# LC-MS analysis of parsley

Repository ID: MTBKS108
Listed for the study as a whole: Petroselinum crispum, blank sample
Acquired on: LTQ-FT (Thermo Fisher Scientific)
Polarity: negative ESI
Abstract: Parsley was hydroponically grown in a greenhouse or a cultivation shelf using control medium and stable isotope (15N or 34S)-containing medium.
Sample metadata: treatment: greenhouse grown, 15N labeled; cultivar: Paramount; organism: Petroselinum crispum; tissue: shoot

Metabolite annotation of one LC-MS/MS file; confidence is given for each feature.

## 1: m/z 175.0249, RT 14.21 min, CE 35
115.0036 100 C4H3O4- loss of C2H4O2
64.9478 13
163.9982 11
142.1200 11
68.8948 10
117.8735 8
71.0556 8
105.8841 8
73.9639 8
73.9625 8
74.0678 7
94.0014 7
142.1027 7
144.9291 7
Interpretation: The ion is C6H7O6-. (p = 0.91)

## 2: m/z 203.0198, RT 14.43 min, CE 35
203.0195 100 precursor
141.0192 60 C6H5O4- loss of CH2O3
185.0091 12 C7H5O6- loss of H2O
159.0298 8 C6H7O5- loss of CO2
97.0294 6 C5H5O2-
87.0087 2
151.1088 1
158.1939 1
158.0967 1
102.0513 1
115.0037 1
65.9496 1
140.9841 1
140.9738 1
Interpretation: The ion is C7H7O7-. (p = 1.00)

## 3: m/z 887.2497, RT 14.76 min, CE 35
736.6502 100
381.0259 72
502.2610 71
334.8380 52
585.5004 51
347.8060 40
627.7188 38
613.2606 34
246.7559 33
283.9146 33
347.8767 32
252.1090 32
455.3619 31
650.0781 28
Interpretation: Unassigned.

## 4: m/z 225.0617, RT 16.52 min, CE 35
179.0560 100 C6H11O6- loss of CH2O2
97.0937 1
56.0604 1
98.9494 1
73.9224 1
90.0623 1
143.9085 1
179.1530 1
Interpretation: The ion is C7H13O8-. (p = 1.00)

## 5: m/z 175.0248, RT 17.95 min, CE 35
115.0037 100 C4H3O4- loss of C2H4O2
131.0350 16 C5H7O4- loss of CO2
77.0004 12
82.8783 12
129.9679 11
97.9491 11
76.9537 10
107.9717 10
163.8416 10
107.9738 9
82.9844 9
82.8728 8
82.9810 8
55.9133 8
Interpretation: The ion is C6H7O6-. (p = 0.99)

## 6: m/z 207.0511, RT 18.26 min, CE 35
161.0455 100 C6H9O5- loss of CH2O2
175.0249 12 C6H7O6- loss of CH4O
184.1685 7
107.9978 6
165.0597 5
104.9069 5
109.1383 4
62.0088 4
73.9823 4
99.0506 4
68.0518 4
91.8756 4
91.8837 4
103.0346 3
Interpretation: The ion is C7H11O7-. (p = 0.98)

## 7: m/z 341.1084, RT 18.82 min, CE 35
179.0562 100 C6H11O6-
161.0456 32 C6H9O5-
143.0351 29 C6H7O4-
295.1397 21
281.0859 12
203.9924 9
317.9071 9
331.3925 8
334.8383 8
166.0967 7
99.1098 6
174.0769 6
202.2493 6
208.9724 6
Interpretation: The ion is C12H21O11-. (p = 0.99)

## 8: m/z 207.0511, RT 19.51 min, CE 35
161.0455 100 C6H9O5- loss of CH2O2
167.8512 5
80.9412 5
71.0147 5 C3H3O2-
118.0621 5
102.9649 5
109.8446 4
118.0577 4
102.9735 4
88.9239 4
97.1306 4
134.0120 3
111.8453 3
135.8908 3
Interpretation: The ion is C7H11O7-. (p = 0.99)

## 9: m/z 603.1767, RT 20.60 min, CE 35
543.1577 100 C20H31O17- loss of C2H4O2
471.1358 30 C17H27O15-
525.1470 21 C20H29O16- loss of C2H6O3
411.1150 10 C15H23O13-
571.1537 6 C21H31O18- loss of CH4O
439.1097 4 C16H23O14-
442.0066 3
377.1091 3
321.0829 3
393.1042 3
511.1302 3
409.2721 2
315.7224 2
540.3848 2
Interpretation: Precursor ion composition C22H35O19-; no structure assigned.

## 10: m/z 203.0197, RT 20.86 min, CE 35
203.0197 100 precursor
141.0193 44 C6H5O4- loss of CH2O3
185.0092 11 C7H5O6- loss of H2O
159.0298 6 C6H7O5- loss of CO2
157.0636 5
97.0295 5 C5H5O2-
159.0793 1
115.0038 1
90.0742 1
76.9941 1
90.0819 1
99.0427 1
140.9823 1
Interpretation: C7H7O7-; most likely C7H8O7 as [M-H]-. No structure assigned. (p = 0.98)

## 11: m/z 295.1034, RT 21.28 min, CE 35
295.1035 100 precursor
133.0506 83 C5H9O4-
187.0610 8 C8H11O5-
115.0400 5 C5H7O3-
175.0617 5 C7H11O5-
143.0351 5 C6H7O4-
179.0558 3
101.0244 3
269.2079 2
284.3124 2
175.0727 2
133.0958 1
170.8974 1
133.0303 1
Interpretation: The ion is C11H19O9-. (p = 0.99)

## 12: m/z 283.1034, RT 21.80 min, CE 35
237.0978 100 C9H17O7- loss of CH2O2
268.0379 7
Interpretation: The ion is C10H19O9-. (p = 0.97)

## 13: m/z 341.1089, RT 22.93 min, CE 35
179.0562 100 C6H11O6-
295.1395 43
161.0459 22 C6H9O5-
143.0351 17 C6H7O4-
133.1624 14
247.0596 12
295.1046 11 C11H19O9- loss of CH2O2
81.0222 9
258.1642 9
310.1586 9
245.7399 8
319.1848 8
182.1728 7
209.8520 7
Interpretation: The ion is C12H21O11-. (p = 0.96)

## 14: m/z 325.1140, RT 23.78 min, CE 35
279.1084 100 C11H19O8- loss of CH2O2
261.0977 12 C11H17O7- loss of CH2O2 + H2O
249.0980 6 C10H17O7- loss of C2H4O3
223.0832 4 C8H15O7-
94.8898 3
279.1564 2
208.8678 2
143.9083 2
75.9709 2
103.9197 2
211.7800 2
171.9174 2
91.0279 2
211.7626 2
Interpretation: The ion is C12H21O10-. (p = 0.95)

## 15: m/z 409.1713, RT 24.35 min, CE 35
363.1662 100 C16H27O9- loss of CH2O2
179.0562 12 C6H11O6-
285.1342 3
289.1295 2
161.0454 2
143.0349 1
Interpretation: The ion is C17H29O11-. (p = 0.99)

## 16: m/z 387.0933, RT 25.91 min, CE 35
153.0557 100 C8H9O3-
225.0405 87 C10H9O6-
267.0508 62 C12H11O7-
197.0456 41 C9H9O5-
341.1090 12
327.0717 9 C14H15O9- loss of C2H4O2
138.0323 7
163.0399 4 C9H7O3-
182.0222 4
297.0609 4
195.0665 3
315.1078 3
341.1312 3
161.0456 3
Interpretation: Ion C16H19O11-; neutral C16H20O11, RDBE 7; structure open.

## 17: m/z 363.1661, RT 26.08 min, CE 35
179.0563 100 C6H11O6-
161.0456 83 C6H9O5-
201.1133 32 C10H17O4-
235.0824 25 C9H15O7-
143.0348 23 C6H7O4-
327.1441 14 C16H23O7- loss of 2 H2O
163.8858 8
327.8091 8
243.1423 8
163.8800 7
215.0826 7
104.1169 6
324.3725 6
215.0705 6 C13H11O3-
Interpretation: The ion is C16H27O9-. (p = 0.99)

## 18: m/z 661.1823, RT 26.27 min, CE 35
471.1357 100 C17H27O15-
629.1579 98 C23H33O20- loss of CH4O
585.1681 65 C22H33O18- loss of C2H4O3
513.1473 33 C19H29O16-
643.1744 31 C24H35O20- loss of H2O
567.1563 20 C22H31O17- loss of C2H6O4
495.1375 11 C19H27O15-
552.4913 9
453.1243 7 C17H25O14-
435.1127 5 C17H23O13-
334.8443 5
397.0058 5
425.0002 4
584.5983 3
Interpretation: Tentative composition C24H37O21-. (p = 0.58)

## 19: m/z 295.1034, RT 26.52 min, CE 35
249.0978 100 C10H17O7- loss of CH2O2
143.0350 8 C6H7O4-
179.0561 8 C6H11O6-
119.0349 4
161.0454 3
149.0458 2
181.0717 2
133.0506 2
237.0633 1
146.1508 1
144.0077 1
249.0709 1
127.0759 1
252.7410 1
Interpretation: The ion is C11H19O9-. (p = 0.99)

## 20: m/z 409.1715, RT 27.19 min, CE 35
363.1661 100 C16H27O9- loss of CH2O2
179.0560 3
Interpretation: The ion is C17H29O11-. (p = 0.99)

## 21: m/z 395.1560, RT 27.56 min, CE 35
293.0877 100 C11H17O9-
149.0455 78 C5H9O5-
263.1133 68 C11H19O7-
161.0455 40 C6H9O5-
233.0669 31 C9H13O7-
191.0561 26 C7H11O6-
377.1446 17 C16H25O10- loss of H2O
251.0769 11 C9H15O8-
349.1497 11 C15H25O9- loss of CH2O2
381.0479 11
334.8642 8
320.1895 5
143.0344 5 C6H7O4-
377.0857 5
Interpretation: The ion is C16H27O11-. (p = 1.00)

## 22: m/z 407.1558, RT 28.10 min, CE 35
361.1506 100 C16H25O9- loss of CH2O2
331.1407 8 C15H23O8- loss of C2H4O3
334.8585 7
309.2826 4
381.0428 4
353.8300 4
245.8055 3
200.2305 3
264.1763 3
254.0604 3
336.9490 2
298.8832 2
401.0093 2
254.1087 2
Interpretation: The ion is C17H27O11-. (p = 0.92)

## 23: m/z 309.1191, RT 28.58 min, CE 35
263.1135 100 C11H19O7- loss of CH2O2
275.0797 2
257.0694 2
291.0570 1
Interpretation: The ion is C12H21O9-. (p = 0.94)

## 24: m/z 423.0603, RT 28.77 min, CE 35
199.0071 100 C8H7O4S-
261.0075 86 C9H9O7S-
343.1036 23 C15H19O9- loss of SO3
215.0022 21 C8H7O5S-
242.9974 12 C9H7O6S-
181.0508 4 C9H9O4-
303.0178 2
381.0351 2
377.1807 1
233.1815 1
163.0399 1
362.1229 1
Interpretation: C15H19O12S-; most likely C15H20O12S as [M-H]-. No structure assigned. (p = 0.97).
Possible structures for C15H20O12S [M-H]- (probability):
- O=C(O)C(Cc1ccc(OS(=O)(=O)O)cc1)OC1OC(CO)C(O)C(O)C1O (in silico), p=0.07
- O=C(OC1OC(CO)C(O)C(O)C1O)C(O)Cc1ccc(OS(=O)(=O)O)cc1 (in silico), p=0.05
- none of these, p=0.88

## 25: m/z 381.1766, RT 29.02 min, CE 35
335.1710 100 C15H27O8- loss of CH2O2
335.1229 1
335.1383 1
315.7093 1
Interpretation: The ion is C16H29O10-. (p = 0.90)

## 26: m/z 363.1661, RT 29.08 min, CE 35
179.0561 100 C6H11O6-
201.1132 36 C10H17O4-
161.0456 34 C6H9O5-
143.0351 19 C6H7O4-
235.0828 7 C9H15O7-
149.0455 6 C5H9O5-
168.0977 3
293.1324 3
220.9922 2
234.9716 2
235.0181 2
165.9110 2
220.9401 2
102.0498 2
Interpretation: The ion is C16H27O9-. (p = 0.99)

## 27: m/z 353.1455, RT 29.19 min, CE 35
221.1030 100 C9H17O6-
161.0455 6 C6H9O5-
233.0663 3
307.1405 2
293.0873 2
279.1085 2
Interpretation: The ion is C14H25O10-. Likely class: Organooxygen compounds. (p = 0.99)

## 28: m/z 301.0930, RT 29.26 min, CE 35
139.0401 100 C7H7O3-
161.0456 44 C6H9O5-
223.0609 39 C11H11O5- loss of C2H6O3
169.0143 21 C7H5O5-
181.0506 20 C9H9O4-
143.0351 10 C6H7O4-
159.0297 9 C6H7O5-
123.0407 7
195.0483 6
179.1940 4
195.0627 4
138.9761 4
83.9718 4
195.0797 4
Interpretation: C13H17O8-; most likely C13H18O8 as [M-H]-. No structure assigned. (p = 0.92)

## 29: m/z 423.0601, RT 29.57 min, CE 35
261.0074 100 C9H9O7S-
199.0071 98 C8H7O4S-
343.1034 23 C15H19O9- loss of SO3
242.9971 15 C9H7O6S-
215.0021 15 C8H7O5S-
181.0507 4 C9H9O4-
303.0172 2
379.0708 1
381.0417 1
315.7205 1
185.2207 1
Interpretation: C15H19O12S-; most likely C15H20O12S as [M-H]-. No structure assigned. (p = 0.97).
Possible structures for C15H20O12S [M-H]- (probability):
- O=C(O)C(Cc1ccc(OS(=O)(=O)O)cc1)OC1OC(CO)C(O)C(O)C1O (in silico), p=0.07
- O=C(OC1OC(CO)C(O)C(O)C1O)C(O)Cc1ccc(OS(=O)(=O)O)cc1 (in silico), p=0.05
- none of these, p=0.88

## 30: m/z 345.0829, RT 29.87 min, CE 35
299.0772 100 C13H15O8- loss of CH2O2
334.8613 14
254.1114 13
152.1998 8
323.8466 6
223.1842 6
239.0169 6
87.9057 5
323.8968 5
212.1283 5
239.0376 4
323.9209 4
299.0197 4
87.9076 4
Interpretation: The ion is C14H17O10-. This ion alone may not settle the call. (p = 0.92)

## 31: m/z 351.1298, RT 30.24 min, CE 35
291.1084 100 C12H19O8- loss of C2H4O2
261.0977 59 C11H17O7- loss of C3H6O3
189.0768 38 C8H13O5-
231.0874 14 C10H15O6-
171.0663 13 C8H11O4-
333.1186 5 C14H21O9- loss of H2O
321.1189 4 C13H21O9- loss of CH2O
181.0062 2
109.8896 2
260.9295 2
233.8046 2
105.1021 2
124.0228 1
98.9160 1
Interpretation: The ion is C14H23O10-. (p = 0.98)

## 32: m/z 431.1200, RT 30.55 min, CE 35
137.0242 100 C7H5O3-
299.0766 92 C13H15O8-
311.0767 22 C14H15O8-
179.0347 19 C9H7O4-
293.0873 18 C11H17O9-
300.0800 15
191.0558 9 C7H11O6-
138.0276 6
281.0660 6 C13H13O7-
387.1301 4
269.0667 3
312.0803 3
143.0350 2
117.8836 1
Interpretation: C18H23O12-; most likely C18H24O12 as [M-H]-. No structure assigned. (p = 0.98)

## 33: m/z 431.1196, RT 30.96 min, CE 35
299.0771 100 C13H15O8-
137.0244 64 C7H5O3-
300.0806 25
311.0772 22 C14H15O8-
293.0877 16 C11H17O9-
179.0350 14 C9H7O4-
138.0278 10
191.0562 7 C7H11O6-
312.0806 7
281.0667 6 C13H13O7-
387.1300 5 C17H23O10- loss of CO2
269.0666 4 C12H13O7-
301.0820 3
294.0911 3
Interpretation: C18H23O12-; most likely C18H24O12 as [M-H]-. No structure assigned. (p = 0.98)
